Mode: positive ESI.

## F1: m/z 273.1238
HIGH (>40%): m/z 273.1237 [C15H17N2O3+ (precursor)]	245.1287 [C14H17N2O2+ loss of CO]	148.0757 [C9H10NO+]	107.0493 [C7H7O+]
MID (10-40%): m/z 139.0865 [C7H11N2O+]
LOW (<10%): m/z 256.1341	245.1038	201.8064	189.8846	176.0706 [C10H10NO2+ loss of C5H7NO]	70.0654 [C4H8N+ pyrrolinium (proline/pyrrolidine immonium)]
Interpretation: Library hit: 3-[(4-hydroxyphenyl)methylidene]-2-methyl-6,7,8,8a-tetrahydropyrrolo[1,2-a]pyrazine-1,4-dione; C15H16N2O3; [M+H]+; CN1C(=O)C2CCCN2C(=O)C1=Cc1ccc(O)cc1. Isomers are not excluded. Retention time: 1.6 min.

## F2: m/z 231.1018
HIGH (>40%): m/z 189.0546 [C11H9O3+ loss of C3H6]
MID (10-40%): m/z 231.1018 [C14H15O3+ (precursor)]	131.0491 [C9H7O+]
LOW (<10%): m/z 203.0704 [C12H11O3+ loss of C2H4]	161.0596	159.0441 [C10H7O2+ loss of C4H8O]
Interpretation: Composition C14H15O3+; not identified further. Retention time: 1.9 min.

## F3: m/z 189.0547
HIGH (>40%): m/z 189.0546 [C11H9O3+ (precursor)]	131.0492 [C9H7O+ loss of C2H2O2]
MID (10-40%): m/z 147.1168	133.1012	119.0856
LOW (<10%): m/z 161.1328	161.0598 [C10H9O2+ loss of CO]	159.0441 [C10H7O2+ loss of CH2O]	133.0649	107.0855	105.0699 [C8H9+ loss of C3O3]	103.0542 [C8H7+ loss of C3H2O3]	95.0856	69.0702
Interpretation: Composition C11H9O3+; not identified further. Retention time: 1.9 min.
Possible structures for C11H10O4 [M+H-H2O]+ (probability): 8-(hydroxymethyl)-7-methoxy-2H-chromen-2-one, COc1ccc2ccc(=O)oc2c1CO: 11%; not listed: 89%

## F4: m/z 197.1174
HIGH (>40%): m/z 197.1172 [C11H17O3+ (precursor)]	179.1068 [C11H15O2+ loss of H2O]	135.1169 [C10H15+ loss of CH2O3]
MID (10-40%): m/z 161.0963 [C11H13O+ loss of 2 H2O]	133.1012 [C10H13+ loss of CH2O2 + H2O]	107.0856 [C8H11+ loss of C3H6O3]	93.0701 [C7H9+]
LOW (<10%): m/z 151.1122 [C10H15O+ loss of CH2O2]	137.0960 [C9H13O+ loss of C2H4O2]	121.0646 [C8H9O+ loss of C3H8O2]	119.0858 [C9H11+ loss of C2H6O3]	109.0648 [C7H9O+ loss of C4H8O2]	105.0700 [C8H9+ loss of C3H8O3]	91.0542 [C7H7+]
Interpretation: Loliolide, C11H16O3, [M+H]+, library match (level 2). SMILES CC1(C)CC(O)CC2(C)OC(=O)C=C12. Retention time: 1.5 min.

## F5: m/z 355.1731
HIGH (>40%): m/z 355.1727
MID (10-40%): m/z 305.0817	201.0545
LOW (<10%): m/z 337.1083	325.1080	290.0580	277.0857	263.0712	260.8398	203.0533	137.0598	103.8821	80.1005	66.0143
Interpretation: No confident match or formula. Retention time: 1.4 min.

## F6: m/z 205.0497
HIGH (>40%): m/z 205.0496 [C11H9O4+ (precursor)]	175.0390 [C10H7O3+ loss of CH2O]
MID (10-40%): m/z 162.0311 [C9H6O3+•]	147.0441 [C9H7O2+ loss of C2H2O2]
LOW (<10%): m/z 203.0343	190.0261	187.1120	177.0541	159.1169	149.0237	122.0965	105.0699 [C8H9+ loss of C3O4]	91.0543 [C7H7+]	84.9599
Interpretation: Composition C11H9O4+; not identified further. Retention time: 1.9 min.

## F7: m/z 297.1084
HIGH (>40%): m/z 164.0342 [C8H6NO3+]	136.0393 [C7H6NO2+]
MID (10-40%): m/z 251.1028 [C12H15N2O4+ loss of CH2O2]	182.0447 [C8H8NO4+]	154.0499 [C7H8NO3+]	134.0811 [C5H12NO3+]	116.0705 [C5H10NO2+]
LOW (<10%): m/z 279.0977 [C13H15N2O5+ loss of H2O]	237.0869 [C11H13N2O4+ loss of C2H4O2]	236.9847	146.0239	102.0553 [C4H8NO2+]	74.0603 [C3H8NO+]	56.0500
Interpretation: [M+H]+ of C13H16N2O6. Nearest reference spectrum methyl 2-[(3-formamido-2-hydroxybenzoyl)amino]-3-hydroxybutanoate, c1ccc(NC=O)c(O)c1C(=O)NC(C(=O)OC)C(C)O; the fit is partial, so an isomer is as likely. Retention time: 1.3 min.

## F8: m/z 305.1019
HIGH (>40%): m/z 305.1019 [C16H17O6+ (precursor)]	203.0338 [C11H7O4+]
MID (10-40%): m/z 245.0695
LOW (<10%): m/z 287.1250	263.0800	262.1179	261.1447	227.0595	159.0439	147.0438	123.0415	59.0496 [C3H7O+]
Interpretation: Composition C16H17O6+; not identified further. Retention time: 1.9 min.
Possible structures for C16H16O6 [M+H]+ (probability): Oxypeucedanin, CC(C)(O)C(O)COc1c2ccoc2cc2oc(=O)ccc12: 14%; Heraclenol, CC(C)(O)C(O)COc1c2occc2cc2ccc(=O)oc12: 3%; not listed: 83%

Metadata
Instrument: Q Exactive
Preparation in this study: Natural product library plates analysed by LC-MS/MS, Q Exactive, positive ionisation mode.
Method: Q Exactive, positive mode
Material: natural product library plate
Data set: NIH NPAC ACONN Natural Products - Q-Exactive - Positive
